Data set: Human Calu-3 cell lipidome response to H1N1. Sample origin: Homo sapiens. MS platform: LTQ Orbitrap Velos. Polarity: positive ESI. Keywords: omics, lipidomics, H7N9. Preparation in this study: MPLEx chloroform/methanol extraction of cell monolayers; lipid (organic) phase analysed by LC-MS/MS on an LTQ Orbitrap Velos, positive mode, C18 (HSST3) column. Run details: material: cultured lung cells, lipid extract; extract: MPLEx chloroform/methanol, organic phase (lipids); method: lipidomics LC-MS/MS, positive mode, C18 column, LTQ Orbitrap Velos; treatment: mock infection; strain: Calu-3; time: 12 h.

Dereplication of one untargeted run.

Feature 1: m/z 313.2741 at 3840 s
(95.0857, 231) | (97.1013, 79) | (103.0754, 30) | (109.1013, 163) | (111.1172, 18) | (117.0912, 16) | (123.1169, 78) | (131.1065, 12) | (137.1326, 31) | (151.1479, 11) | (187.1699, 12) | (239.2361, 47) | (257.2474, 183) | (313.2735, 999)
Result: Ion formula C19H37O3+; adduct and structure open. Class: Glycerolipids. Estimated probability 1.00.
Peaks: 95.0857 = C7H11+ | 97.1013 = C7H13+ | 103.0754 = C5H11O2+ | 109.1013 = C8H13+ | 111.1172 = C8H15+ | 117.0912 = C6H13O2+ loss of C13H24O | 123.1169 = C9H15+ loss of C10H22O3 | 131.1065 = C7H15O2+ loss of C12H22O | 137.1326 = C10H17+ loss of C9H20O3 | 151.1479 = C11H19+ loss of C8H18O3 | 187.1699 = C11H23O2+ loss of C8H14O | 239.2361 = C16H31O+ loss of C3H6O2 | 257.2474 = C16H33O2+ loss of C3H4O | 313.2735 = precursor

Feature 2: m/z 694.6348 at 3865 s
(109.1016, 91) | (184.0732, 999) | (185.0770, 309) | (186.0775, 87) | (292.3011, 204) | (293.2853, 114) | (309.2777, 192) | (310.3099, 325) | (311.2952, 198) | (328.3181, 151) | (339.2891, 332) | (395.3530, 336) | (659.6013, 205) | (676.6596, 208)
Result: The ion is best explained as C43H84NO5+.
Peaks: 109.1016 = C8H13+ | 184.0732 = C9H12O4+• | 292.3011 = C20H38N+ | 293.2853 = C20H37O+ | 309.2777 = C20H37O2+ | 310.3099 = C20H40NO+ | 311.2952 = C20H39O2+ | 339.2891 = C21H39O3+ | 395.3530 = C25H47O3+

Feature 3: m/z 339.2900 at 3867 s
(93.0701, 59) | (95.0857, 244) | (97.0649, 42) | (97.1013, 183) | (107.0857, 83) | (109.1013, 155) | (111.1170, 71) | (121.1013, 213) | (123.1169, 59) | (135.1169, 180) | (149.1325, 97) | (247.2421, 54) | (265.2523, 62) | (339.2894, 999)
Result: Ion formula C21H39O3+; adduct and structure open. Estimated probability 1.00.
Peaks: 93.0701 = C7H9+ | 95.0857 = C7H11+ | 97.0649 = C6H9O+ | 97.1013 = C7H13+ | 107.0857 = C8H11+ | 109.1013 = C8H13+ | 111.1170 = C8H15+ | 121.1013 = C9H13+ | 123.1169 = C9H15+ | 135.1169 = C10H15+ | 149.1325 = C11H17+ loss of C10H22O3 | 247.2421 = C18H31+ loss of C3H8O3 | 265.2523 = C18H33O+ loss of C3H6O2 | 339.2894 = precursor

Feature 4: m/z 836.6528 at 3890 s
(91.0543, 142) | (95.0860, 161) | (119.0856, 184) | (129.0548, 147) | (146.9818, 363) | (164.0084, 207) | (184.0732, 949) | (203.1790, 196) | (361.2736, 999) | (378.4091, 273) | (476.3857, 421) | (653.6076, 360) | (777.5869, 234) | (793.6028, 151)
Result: Ion formula C49H91NO7P+; adduct and structure open. Class: Glycerophospholipids. Estimated probability 0.98.
Peaks: 91.0543 = C7H7+ | 95.0860 = C7H11+ | 119.0856 = C9H11+ | 129.0548 = C6H9O3+ | 184.0732 = C5H15NO4P+ | 203.1790 = C15H23+ | 361.2736 = C23H37O3+ | 378.4091 = C26H52N+ | 476.3857 = C26H55NO4P+

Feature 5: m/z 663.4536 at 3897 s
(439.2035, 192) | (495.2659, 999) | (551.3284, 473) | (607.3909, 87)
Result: C42H63O4P, seen as [M+H]+. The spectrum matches Tris(2,4-di-tert-butylphenyl)phosphate, CC(C)(C)c1ccc(OP(=O)(Oc2ccc(C(C)(C)C)cc2C(C)(C)C)Oc2ccc(C(C)(C)C)cc2C(C)(C)C)c(C(C)(C)C)c1 (MSI level 2). Class: Organic acids and derivatives > Organic phosphoric acids and derivatives.
Peaks: 439.2035 = C26H32O4P+ | 495.2659 = C30H40O4P+ loss of C12H24 | 551.3284 = C34H48O4P+ loss of C8H16 | 607.3909 = C38H56O4P+ loss of C4H8

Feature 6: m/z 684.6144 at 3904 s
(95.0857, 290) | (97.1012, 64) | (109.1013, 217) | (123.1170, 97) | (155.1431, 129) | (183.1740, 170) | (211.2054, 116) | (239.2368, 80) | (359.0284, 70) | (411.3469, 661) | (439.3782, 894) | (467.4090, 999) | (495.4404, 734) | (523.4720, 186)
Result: Level 3: TG 38:0 | C41H78O6 | [M+NH4]+.
Peaks: 95.0857 = C7H11+ | 97.1012 = C7H13+ | 109.1013 = C8H13+ | 123.1170 = C9H15+ | 155.1431 = C10H19O+ | 183.1740 = C12H23O+ | 211.2054 = C14H27O+ | 239.2368 = C16H31O+ | 411.3469 = C25H47O4+ | 439.3782 = C27H51O4+ | 467.4090 = C29H55O4+ | 495.4404 = C31H59O4+ loss of C10H23NO2 | 523.4720 = C33H63O4+ loss of C8H19NO2

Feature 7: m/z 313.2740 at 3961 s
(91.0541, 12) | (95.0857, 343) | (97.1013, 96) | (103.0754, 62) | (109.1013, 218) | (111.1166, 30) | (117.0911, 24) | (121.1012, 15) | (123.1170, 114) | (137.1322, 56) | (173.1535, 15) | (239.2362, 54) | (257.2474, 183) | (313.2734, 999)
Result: Ion formula C19H37O3+; adduct and structure open. Class: Glycerolipids. Estimated probability 1.00.
Peaks: 95.0857 = C7H11+ | 97.1013 = C7H13+ | 103.0754 = C5H11O2+ | 109.1013 = C8H13+ | 111.1166 = C8H15+ | 117.0911 = C6H13O2+ loss of C13H24O | 121.1012 = C9H13+ loss of C10H24O3 | 123.1170 = C9H15+ loss of C10H22O3 | 137.1322 = C10H17+ loss of C9H20O3 | 173.1535 = C10H21O2+ loss of C9H16O | 239.2362 = C16H31O+ loss of C3H6O2 | 257.2474 = C16H33O2+ loss of C3H4O | 313.2734 = precursor

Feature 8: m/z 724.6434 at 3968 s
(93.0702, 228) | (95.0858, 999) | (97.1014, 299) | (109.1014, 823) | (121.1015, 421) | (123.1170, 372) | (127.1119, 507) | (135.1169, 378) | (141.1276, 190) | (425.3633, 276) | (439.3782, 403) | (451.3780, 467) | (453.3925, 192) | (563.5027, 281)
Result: triacylglycerol; TG 41:1; C44H82O6; [M+NH4]+.
Peaks: 93.0702 = C7H9+ | 95.0858 = C7H11+ | 97.1014 = C7H13+ | 109.1014 = C8H13+ | 121.1015 = C9H13+ | 123.1170 = C9H15+ | 127.1119 = C8H15O+ | 135.1169 = C10H15+ | 141.1276 = C9H17O+ | 425.3633 = C26H49O4+ | 439.3782 = C27H51O4+ | 451.3780 = C28H51O4+ | 453.3925 = C28H53O4+ | 563.5027 = C36H67O4+ loss of C8H19NO2

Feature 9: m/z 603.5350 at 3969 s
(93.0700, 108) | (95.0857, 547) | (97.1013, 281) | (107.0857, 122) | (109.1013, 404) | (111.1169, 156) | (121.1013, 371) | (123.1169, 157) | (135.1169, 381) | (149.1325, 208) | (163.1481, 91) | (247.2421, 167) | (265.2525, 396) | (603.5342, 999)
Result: Likely formula C39H72O5 ([M+H-H2O]+, ion C39H71O4+). Class: Glycerolipids. Estimated probability 0.96.
Peaks: 93.0700 = C7H9+ | 95.0857 = C7H11+ | 97.1013 = C7H13+ | 107.0857 = C8H11+ | 109.1013 = C8H13+ | 111.1169 = C8H15+ | 121.1013 = C9H13+ | 123.1169 = C9H15+ | 135.1169 = C10H15+ | 149.1325 = C11H17+ | 163.1481 = C12H19+ | 247.2421 = C18H31+ | 265.2525 = C18H33O+ | 603.5342 = precursor

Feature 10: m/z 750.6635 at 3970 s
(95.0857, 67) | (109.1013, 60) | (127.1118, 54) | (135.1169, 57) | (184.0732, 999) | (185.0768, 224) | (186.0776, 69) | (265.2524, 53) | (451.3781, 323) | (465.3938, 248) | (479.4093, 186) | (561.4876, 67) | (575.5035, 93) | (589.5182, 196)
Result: triacylglycerol; TG 43:2; C46H84O6; [M+NH4]+.
Peaks: 95.0857 = C7H11+ | 109.1013 = C8H13+ | 127.1118 = C8H15O+ | 135.1169 = C10H15+ | 265.2524 = C18H33O+ | 451.3781 = C28H51O4+ | 465.3938 = C29H53O4+ | 479.4093 = C30H55O4+ | 561.4876 = C36H65O4+ loss of C10H23NO2 | 575.5035 = C37H67O4+ loss of C9H21NO2 | 589.5182 = C38H69O4+ loss of C8H19NO2

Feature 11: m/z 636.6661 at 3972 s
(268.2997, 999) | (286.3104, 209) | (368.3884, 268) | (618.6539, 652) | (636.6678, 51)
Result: Likely formula C42H85NO2 ([M+H]+, ion C42H86NO2+). Estimated probability 1.00.
Possible structures for C42H85NO2 [M+H]+ (probability): 52% N-[(2S,3R)-3-hydroxyoctadecan-2-yl]tetracosanamide, CCCCCCCCCCCCCCCCCCCCCCCC(=O)NC(C)C(O)CCCCCCCCCCCCCCC | 5% N-(1-hydroxyoctadecan-2-yl)tetracosanamide, CCCCCCCCCCCCCCCCCCCCCCCC(=O)NC(CO)CCCCCCCCCCCCCCCC | 43% none of these
Peaks: 268.2997 = C18H38N+ | 286.3104 = C18H40NO+ | 368.3884 = C24H50NO+ | 618.6539 = C42H84NO+ loss of H2O | 636.6678 = precursor

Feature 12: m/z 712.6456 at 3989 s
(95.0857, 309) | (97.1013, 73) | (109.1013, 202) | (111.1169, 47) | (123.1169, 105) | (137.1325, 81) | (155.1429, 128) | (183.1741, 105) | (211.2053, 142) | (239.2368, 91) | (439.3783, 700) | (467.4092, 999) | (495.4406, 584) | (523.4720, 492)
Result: [M+NH4]+ of TG 40:0, C43H82O6 (rule-based lipid annotation).
Peaks: 95.0857 = C7H11+ | 97.1013 = C7H13+ | 109.1013 = C8H13+ | 111.1169 = C8H15+ | 123.1169 = C9H15+ | 137.1325 = C10H17+ | 155.1429 = C10H19O+ | 183.1741 = C12H23O+ | 211.2053 = C14H27O+ | 239.2368 = C16H31O+ | 439.3783 = C27H51O4+ | 467.4092 = C29H55O4+ | 495.4406 = C31H59O4+ | 523.4720 = C33H63O4+ loss of C10H23NO2
